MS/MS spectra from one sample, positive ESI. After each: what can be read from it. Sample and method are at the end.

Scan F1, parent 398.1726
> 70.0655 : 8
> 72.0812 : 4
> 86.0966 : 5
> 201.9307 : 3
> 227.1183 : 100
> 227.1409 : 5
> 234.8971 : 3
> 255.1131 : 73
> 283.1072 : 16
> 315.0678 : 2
Ion C21H24N3O5+, likely [M+H]+ of C21H23N3O5; structure open. RT 7.2 min.
Peaks: 70.0655 C4H8N+; 86.0966 C5H12N+; 227.1183 C14H15N2O+; 255.1131 C15H15N2O2+; 283.1072 C16H15N2O3+

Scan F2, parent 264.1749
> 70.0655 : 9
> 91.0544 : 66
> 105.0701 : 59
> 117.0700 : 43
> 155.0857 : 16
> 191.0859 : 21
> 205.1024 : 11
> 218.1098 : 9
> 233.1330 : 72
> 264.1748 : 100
[M+H]+, C19H21N, N(C)CCC=C1c2ccccc2CCc2ccccc21, Nortriptyline [level 2]. RT 7.6 min.
Peaks: 70.0655 C4H8N+; 91.0544 C7H7+ benzyl/tropylium; 105.0701 C8H9+; 117.0700 C9H9+; 155.0857 C12H11+; 191.0859 C15H11+; 205.1024 C16H13+ (*C=C1c2ccccc2CCc2ccccc21); 218.1098 C17H14+•; 233.1330 C18H17+; 264.1748 C19H22N+ precursor

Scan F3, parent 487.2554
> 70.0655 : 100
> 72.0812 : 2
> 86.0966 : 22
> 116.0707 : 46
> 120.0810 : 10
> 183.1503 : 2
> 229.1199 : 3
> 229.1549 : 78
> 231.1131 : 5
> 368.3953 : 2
Composition C25H35N4O6+; not identified further. RT 7.6 min.
Peaks: 70.0655 C4H8N+; 86.0966 C5H12N+; 116.0707 C5H10NO2+; 120.0810 C8H10N+; 229.1549 C11H21N2O3+; 231.1131 C13H15N2O2+

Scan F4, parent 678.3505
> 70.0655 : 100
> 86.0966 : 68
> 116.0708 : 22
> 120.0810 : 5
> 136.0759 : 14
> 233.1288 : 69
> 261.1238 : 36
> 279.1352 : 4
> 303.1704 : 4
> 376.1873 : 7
Ion C36H48N5O8+, likely [M+H]+ of C36H47N5O8; structure open. RT 8.5 min.
Peaks: 70.0655 C4H8N+; 86.0966 C5H12N+; 116.0708 C5H10NO2+; 120.0810 C8H10N+; 136.0759 C8H10NO+; 233.1288 C13H17N2O2+; 261.1238 C14H17N2O3+; 279.1352 C14H19N2O4+; 376.1873 C19H26N3O5+

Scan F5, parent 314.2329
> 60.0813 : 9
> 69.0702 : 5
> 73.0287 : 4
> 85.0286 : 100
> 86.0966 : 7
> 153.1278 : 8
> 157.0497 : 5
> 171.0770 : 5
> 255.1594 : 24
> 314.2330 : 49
acylcarnitine; CAR 10:1; C17H31NO4; [M+H]+. RT 7.5 min.
Peaks: 60.0813 C3H10N+; 69.0702 C5H9+; 85.0286 C4H5O2+; 86.0966 C5H12N+; 153.1278 C10H17O+; 157.0497 C7H9O4+; 255.1594 C14H23O4+; 314.2330 C17H32NO4+ precursor

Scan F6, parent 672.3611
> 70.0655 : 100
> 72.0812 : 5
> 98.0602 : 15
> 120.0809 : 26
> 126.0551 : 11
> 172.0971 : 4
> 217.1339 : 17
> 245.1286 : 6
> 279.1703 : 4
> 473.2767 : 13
Ion C34H50N5O9+, likely [M+H]+ of C34H49N5O9; structure open. RT 8.6 min.
Peaks: 70.0655 C4H8N+; 72.0812 C4H10N+; 98.0602 C5H8NO+; 120.0809 C8H10N+; 126.0551 C6H8NO2+; 217.1339 C13H17N2O+; 245.1286 C14H17N2O2+; 279.1703 C15H23N2O3+

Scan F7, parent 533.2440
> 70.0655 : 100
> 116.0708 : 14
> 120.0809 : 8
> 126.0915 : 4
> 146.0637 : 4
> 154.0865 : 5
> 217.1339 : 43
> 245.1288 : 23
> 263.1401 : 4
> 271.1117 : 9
Ion C26H37N4O6S+, likely [M+H]+ of C26H36N4O6S; structure open. Class: Polypeptides. RT 7.8 min.
Chance of each structure for C26H36N4O6S [M+H]+: CSCCC(NC(C)=O)C(=O)N1CCCC1C(=O)NC(Cc1ccccc1)C(=O)N1CCCC1C(=O)O (in silico), p=0.18; something else, p=0.82
Peaks: 70.0655 C4H8N+; 116.0708 C5H10NO2+; 120.0809 C8H10N+; 146.0637 C6H12NOS+; 154.0865 C8H12NO2+; 217.1339 C13H17N2O+; 245.1288 C14H17N2O2+; 263.1401 C14H19N2O3+

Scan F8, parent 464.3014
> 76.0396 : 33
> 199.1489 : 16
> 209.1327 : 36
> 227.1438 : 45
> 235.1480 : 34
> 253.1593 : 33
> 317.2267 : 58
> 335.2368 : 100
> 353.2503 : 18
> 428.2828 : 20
Ion C26H42NO6+, likely [M+H]+ of C26H41NO6; structure open. RT 8.7 min.
Chance of each structure for C26H41NO6 [M+H]+: 7-oxo-glycodeoxycholate, CC(CCC(=O)NCC(=O)O)C1CCC2C3C(=O)CC4CC(O)CCC4(C)C3CC(O)C12C, p=0.50; something else, p=0.50
Peaks: 76.0396 C2H6NO2+; 199.1489 C15H19+; 209.1327 C16H17+; 227.1438 C16H19O+; 235.1480 C18H19+; 253.1593 C18H21O+; 317.2267 C24H29+; 335.2368 C24H31O+

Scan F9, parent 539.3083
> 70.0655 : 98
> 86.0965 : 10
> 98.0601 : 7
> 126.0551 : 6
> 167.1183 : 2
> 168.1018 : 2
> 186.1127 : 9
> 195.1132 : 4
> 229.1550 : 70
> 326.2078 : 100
Ion C26H43N4O8+, likely [M+H]+ of C26H42N4O8; structure open. Class: Polypeptides. RT 7.6 min.
Peaks: 70.0655 C4H8N+; 86.0965 C5H12N+; 98.0601 C5H8NO+; 126.0551 C6H8NO2+; 186.1127 C9H16NO3+; 229.1550 C11H21N2O3+; 326.2078 C16H28N3O4+

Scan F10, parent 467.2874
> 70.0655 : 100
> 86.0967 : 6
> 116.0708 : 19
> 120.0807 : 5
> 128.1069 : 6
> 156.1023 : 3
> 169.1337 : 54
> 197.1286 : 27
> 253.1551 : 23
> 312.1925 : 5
Ion C23H39N4O6+, likely [M+H]+ of C23H38N4O6; structure open. RT 7.3 min.
Peaks: 70.0655 C4H8N+; 86.0967 C5H12N+; 116.0708 C5H10NO2+; 120.0807 C8H10N+; 128.1069 C7H14NO+; 169.1337 C9H17N2O+; 197.1286 C10H17N2O2+; 253.1551 C13H21N2O3+; 312.1925 C15H26N3O4+

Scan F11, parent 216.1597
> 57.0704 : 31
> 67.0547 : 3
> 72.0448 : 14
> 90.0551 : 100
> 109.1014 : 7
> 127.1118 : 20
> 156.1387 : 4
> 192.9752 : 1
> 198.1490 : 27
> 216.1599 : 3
Ion C11H22NO3+, likely [M+H]+ of C11H21NO3; structure open. RT 8.6 min.
Chance of each structure for C11H21NO3 [M+H]+: Ala-C8:0, CCCCCCCC(=O)NC(C)C(=O)O, p=0.30; something else, p=0.70
Peaks: 57.0704 C4H9+; 72.0448 C3H6NO+; 90.0551 C3H8NO2+; 109.1014 C8H13+; 127.1118 C8H15O+; 156.1387 C9H18NO+; 198.1490 C11H20NO2+; 216.1599 C11H22NO3+ precursor

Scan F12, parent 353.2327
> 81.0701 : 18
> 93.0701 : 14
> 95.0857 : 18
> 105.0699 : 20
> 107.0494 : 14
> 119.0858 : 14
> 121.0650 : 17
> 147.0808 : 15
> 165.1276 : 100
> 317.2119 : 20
Composition C20H33O5+; not identified further. RT 8.3 min.
Peaks: 81.0701 C6H9+; 93.0701 C7H9+; 95.0857 C7H11+; 105.0699 C8H9+; 107.0494 C7H7O+; 119.0858 C9H11+; 121.0650 C8H9O+; 147.0808 C10H11O+; 165.1276 C11H17O+; 317.2119 C20H29O3+

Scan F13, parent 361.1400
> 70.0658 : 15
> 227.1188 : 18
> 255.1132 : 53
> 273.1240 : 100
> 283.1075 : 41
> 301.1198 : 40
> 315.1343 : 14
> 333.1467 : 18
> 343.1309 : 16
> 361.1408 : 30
Ion C18H21N2O6+, likely [M+H]+ of C18H20N2O6; structure open. RT 7.1 min.
Chance of each structure for C18H20N2O6 [M+H]+: CC1=C(CCC(=O)O)C(=Cc2[nH]c(C=O)c(C)c2CCC(=O)O)NC1=O (in silico), p=0.09; Cc1c(-c2[nH]c(C=O)c(CCC(=O)O)c2C)[nH]c(C=O)c1CCC(=O)O (in silico), p=0.03; Cc1c(C=O)[nH]c(-c2[nH]c(C=O)c(C)c2CCC(=O)O)c1CCC(=O)O (in silico), p=0.03; something else, p=0.85
Peaks: 70.0658 C4H8N+; 227.1188 C14H15N2O+; 255.1132 C15H15N2O2+; 273.1240 C15H17N2O3+; 283.1075 C16H15N2O3+; 301.1198 C16H17N2O4+; 315.1343 C17H19N2O4+; 361.1408 C18H21N2O6+ precursor

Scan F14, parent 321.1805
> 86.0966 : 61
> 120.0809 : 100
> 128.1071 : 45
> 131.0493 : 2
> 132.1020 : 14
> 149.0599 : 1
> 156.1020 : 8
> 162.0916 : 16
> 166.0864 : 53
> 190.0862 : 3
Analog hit: Phe-C6:0 | CCCCCC(=O)NC(Cc1ccccc1)C(=O)O | [M+H]+ | delta +57.0215 | +C2H3NO. Likely C17H24N2O4, observed as [M+H]+. The formula is firmer than the structure. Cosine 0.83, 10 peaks. RT 7.9 min.
Peaks: 86.0966 C5H12N+; 120.0809 C8H10N+; 128.1071 C7H14NO+; 132.1020 C6H14NO2+; 149.0599 C9H9O2+; 156.1020 C8H14NO2+; 162.0916 C10H12NO+; 166.0864 C9H12NO2+; 190.0862 C11H12NO2+

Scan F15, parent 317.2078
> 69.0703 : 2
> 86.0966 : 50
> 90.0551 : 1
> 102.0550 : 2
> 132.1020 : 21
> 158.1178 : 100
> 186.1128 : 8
Ion C15H29N2O5+, likely [M+H]+ of C15H28N2O5; structure open. RT 7.2 min.
Peaks: 86.0966 C5H12N+; 132.1020 C6H14NO2+; 158.1178 C8H16NO2+; 186.1128 C9H16NO3+

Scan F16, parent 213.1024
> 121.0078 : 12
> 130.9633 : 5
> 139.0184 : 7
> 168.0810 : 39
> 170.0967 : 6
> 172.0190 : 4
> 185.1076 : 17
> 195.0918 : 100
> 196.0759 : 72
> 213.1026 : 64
Ion C13H13N2O+, likely [M+H]+ of C13H12N2O; structure open. RT 7.6 min.
Chance of each structure for C13H12N2O [M+H]+: 2-(1H-indol-3-yl)-2,3-dihydro-1H-pyridin-4-one, O=C1C=CNC(c2c[nH]c3ccccc23)C1, p=0.06; 1-(4,9-dihydro-3H-pyrido[3,4-b]indol-1-yl)ethanone, CC(=O)C1=NCCc2c1[nH]c1ccccc21, p=0.04; something else, p=0.90
Peaks: 168.0810 C12H10N+; 170.0967 C12H12N+; 185.1076 C12H13N2+; 195.0918 C13H11N2+; 196.0759 C13H10NO+; 213.1026 C13H13N2O+ precursor

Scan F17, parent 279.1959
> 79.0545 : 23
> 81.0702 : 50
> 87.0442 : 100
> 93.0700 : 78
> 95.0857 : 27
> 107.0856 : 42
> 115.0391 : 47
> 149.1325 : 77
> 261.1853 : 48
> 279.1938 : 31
Composition C17H27O3+; not identified further. RT 9.5 min.
Peaks: 79.0545 C6H7+; 81.0702 C6H9+; 87.0442 C4H7O2+; 93.0700 C7H9+; 95.0857 C7H11+; 107.0856 C8H11+; 115.0391 C5H7O3+; 149.1325 C11H17+; 261.1853 C17H25O2+; 279.1938 C17H27O3+ precursor

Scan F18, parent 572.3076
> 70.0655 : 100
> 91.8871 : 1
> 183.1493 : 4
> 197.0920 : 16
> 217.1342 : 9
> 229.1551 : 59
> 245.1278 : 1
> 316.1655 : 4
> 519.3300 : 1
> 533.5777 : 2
Ion C29H42N5O7+, likely [M+H]+ of C29H41N5O7; structure open. RT 7.7 min.
Peaks: 70.0655 C4H8N+; 183.1493 C10H19N2O+; 197.0920 C9H13N2O3+; 217.1342 C13H17N2O+; 229.1551 C11H21N2O3+

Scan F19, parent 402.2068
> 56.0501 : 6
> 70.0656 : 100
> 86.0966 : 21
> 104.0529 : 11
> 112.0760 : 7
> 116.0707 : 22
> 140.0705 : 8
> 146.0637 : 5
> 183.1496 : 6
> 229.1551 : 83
Ion C18H32N3O5S+, likely [M+H]+ of C18H31N3O5S; structure open. RT 6.9 min.
Peaks: 56.0501 C3H6N+; 70.0656 C4H8N+; 86.0966 C5H12N+; 104.0529 C4H10NS+; 112.0760 C6H10NO+; 116.0707 C5H10NO2+; 140.0705 C7H10NO2+; 146.0637 C6H12NOS+; 183.1496 C10H19N2O+; 229.1551 C11H21N2O3+

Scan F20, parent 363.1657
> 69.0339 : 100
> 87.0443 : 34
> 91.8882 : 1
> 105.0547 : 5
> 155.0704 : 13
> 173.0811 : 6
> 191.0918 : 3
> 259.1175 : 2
Composition C16H27O9+; not identified further. RT 7.7 min.
Peaks: 69.0339 C4H5O+; 87.0443 C4H7O2+; 105.0547 C4H9O3+; 155.0704 C8H11O3+; 173.0811 C8H13O4+

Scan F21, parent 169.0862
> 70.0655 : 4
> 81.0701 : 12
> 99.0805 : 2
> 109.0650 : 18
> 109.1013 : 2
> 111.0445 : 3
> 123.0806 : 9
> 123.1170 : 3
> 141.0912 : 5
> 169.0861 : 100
Formula C9H12O3 ([M+H]+), rings plus double bonds: 4. No structure assigned. RT 8.0 min.
Peaks: 81.0701 C6H9+; 99.0805 C6H11O+; 109.0650 C7H9O+; 111.0445 C6H7O2+; 123.0806 C8H11O+; 141.0912 C8H13O2+; 169.0861 C9H13O3+ precursor

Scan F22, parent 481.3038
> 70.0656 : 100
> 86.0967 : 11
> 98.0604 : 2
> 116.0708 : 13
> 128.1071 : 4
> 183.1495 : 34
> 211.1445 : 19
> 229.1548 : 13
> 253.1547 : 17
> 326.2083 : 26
Ion C24H41N4O6+, likely [M+H]+ of C24H40N4O6; structure open. RT 7.8 min.
Peaks: 70.0656 C4H8N+; 86.0967 C5H12N+; 116.0708 C5H10NO2+; 128.1071 C7H14NO+; 183.1495 C10H19N2O+; 211.1445 C11H19N2O2+; 229.1548 C11H21N2O3+; 253.1547 C13H21N2O3+; 326.2083 C16H28N3O4+

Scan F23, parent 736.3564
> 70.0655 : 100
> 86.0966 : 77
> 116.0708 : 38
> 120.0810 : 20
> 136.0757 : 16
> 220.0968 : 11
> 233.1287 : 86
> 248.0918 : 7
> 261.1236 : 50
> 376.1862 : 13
Ion C38H50N5O10+, likely [M+H]+ of C38H49N5O10; structure open. RT 8.4 min.
Peaks: 70.0655 C4H8N+; 86.0966 C5H12N+; 116.0708 C5H10NO2+; 120.0810 C8H10N+; 136.0757 C8H10NO+; 220.0968 C12H14NO3+; 233.1287 C13H17N2O2+; 248.0918 C13H14NO4+; 261.1236 C14H17N2O3+; 376.1862 C19H26N3O5+

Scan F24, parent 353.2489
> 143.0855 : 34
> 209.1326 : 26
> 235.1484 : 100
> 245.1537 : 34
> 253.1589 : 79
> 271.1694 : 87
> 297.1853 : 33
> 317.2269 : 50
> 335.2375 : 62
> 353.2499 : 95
Composition C24H33O2+; not identified further. RT 9.6 min.
Peaks: 143.0855 C11H11+; 209.1326 C16H17+; 235.1484 C18H19+; 245.1537 C16H21O2+; 253.1589 C18H21O+; 271.1694 C18H23O2+; 297.1853 C20H25O2+; 317.2269 C24H29+; 335.2375 C24H31O+; 353.2499 C24H33O2+ precursor

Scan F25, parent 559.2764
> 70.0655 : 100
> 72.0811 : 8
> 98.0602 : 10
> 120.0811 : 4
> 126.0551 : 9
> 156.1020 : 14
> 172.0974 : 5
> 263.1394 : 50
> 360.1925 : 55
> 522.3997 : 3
Ion C28H39N4O8+, likely [M+H]+ of C28H38N4O8; structure open. RT 7.4 min.
Chance of each structure for C28H38N4O8 [M+H]+: CC(C)C(NC(=O)CCC(=O)O)C(=O)N1CCCC1C(=O)N1CCCC1C(=O)NC(Cc1ccccc1)C(=O)O (in silico), p=0.18; something else, p=0.82
Peaks: 70.0655 C4H8N+; 72.0811 C4H10N+; 98.0602 C5H8NO+; 126.0551 C6H8NO2+; 156.1020 C8H14NO2+; 172.0974 C8H14NO3+; 263.1394 C14H19N2O3+; 360.1925 C19H26N3O4+

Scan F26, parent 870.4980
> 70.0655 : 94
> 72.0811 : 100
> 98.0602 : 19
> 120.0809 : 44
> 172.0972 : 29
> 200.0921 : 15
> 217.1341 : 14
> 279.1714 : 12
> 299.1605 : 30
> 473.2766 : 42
Ion C44H68N7O11+, likely [M+H]+ of C44H67N7O11; structure open. RT 9.4 min.
Peaks: 70.0655 C4H8N+; 72.0811 C4H10N+; 98.0602 C5H8NO+; 120.0809 C8H10N+; 172.0972 C8H14NO3+; 200.0921 C9H14NO4+; 217.1341 C13H17N2O+; 279.1714 C15H23N2O3+; 299.1605 C14H23N2O5+

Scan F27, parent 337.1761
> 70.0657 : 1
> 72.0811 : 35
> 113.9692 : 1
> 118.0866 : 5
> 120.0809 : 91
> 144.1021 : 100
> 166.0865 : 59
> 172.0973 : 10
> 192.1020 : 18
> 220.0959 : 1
Ion C17H25N2O5+, likely [M+H]+ of C17H24N2O5; structure open. RT 7.0 min.
Chance of each structure for C17H24N2O5 [M+H]+: CC(O)C(=O)NC(C(=O)NC(Cc1ccccc1)C(=O)O)C(C)C (in silico), p=0.22; something else, p=0.78
Peaks: 72.0811 C4H10N+; 118.0866 C5H12NO2+; 120.0809 C8H10N+; 144.1021 C7H14NO2+; 166.0865 C9H12NO2+; 172.0973 C8H14NO3+; 192.1020 C11H14NO2+

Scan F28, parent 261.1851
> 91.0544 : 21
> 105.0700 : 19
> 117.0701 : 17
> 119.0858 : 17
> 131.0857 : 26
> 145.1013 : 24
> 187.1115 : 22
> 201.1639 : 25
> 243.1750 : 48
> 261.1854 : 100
Level 4: C17H25O2+. RT 9.6 min.
Peaks: 91.0544 C7H7+; 105.0700 C8H9+; 117.0701 C9H9+; 119.0858 C9H11+; 131.0857 C10H11+; 145.1013 C11H13+; 187.1115 C13H15O+; 201.1639 C15H21+; 243.1750 C17H23O+; 261.1854 C17H25O2+ precursor

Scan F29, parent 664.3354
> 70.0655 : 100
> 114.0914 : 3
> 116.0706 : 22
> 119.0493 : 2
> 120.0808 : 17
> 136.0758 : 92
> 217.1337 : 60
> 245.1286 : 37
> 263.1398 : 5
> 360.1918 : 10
Ion C35H46N5O8+, likely [M+H]+ of C35H45N5O8; structure open. RT 8.1 min.
Chance of each structure for C35H45N5O8 [M+H]+: CC(=O)NC(C(=O)NC(Cc1ccc(O)cc1)C(=O)N1CCCC1C(=O)NC(Cc1ccccc1)C(=O)N1CCCC1C(=O)O)C(C)C (in silico), p=0.13; something else, p=0.87
Peaks: 70.0655 C4H8N+; 116.0706 C5H10NO2+; 120.0808 C8H10N+; 136.0758 C8H10NO+; 217.1337 C13H17N2O+; 245.1286 C14H17N2O2+; 263.1398 C14H19N2O3+; 360.1918 C19H26N3O4+

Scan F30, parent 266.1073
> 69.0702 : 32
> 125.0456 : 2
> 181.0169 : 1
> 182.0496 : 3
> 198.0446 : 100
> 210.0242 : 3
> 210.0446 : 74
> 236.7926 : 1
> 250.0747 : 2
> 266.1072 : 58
Ion C11H16N5OS+, likely [M+H]+ of C11H15N5OS; structure open. RT 9.2 min.
Chance of each structure for C11H15N5OS [M+H]+: CSc1nc(NCC=C(C)C)c2[nH]c(=O)[nH]c2n1 (in silico), p=0.14; something else, p=0.86
Peaks: 69.0702 C5H9+; 198.0446 C6H8N5OS+; 210.0446 C7H8N5OS+; 266.1072 C11H16N5OS+ precursor

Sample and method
Source given for the study: 818|Bacteroides thetaiotaomicron
Instrument: Q Exactive
Study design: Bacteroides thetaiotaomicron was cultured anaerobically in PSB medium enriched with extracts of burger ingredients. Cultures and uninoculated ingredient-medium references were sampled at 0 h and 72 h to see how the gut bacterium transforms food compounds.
Extract: C18 SPE, methanol-water (1:1)
Medium: PSB
Treatment: Beef extract
Method: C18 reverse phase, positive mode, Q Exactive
Time: 72 h
Dataset: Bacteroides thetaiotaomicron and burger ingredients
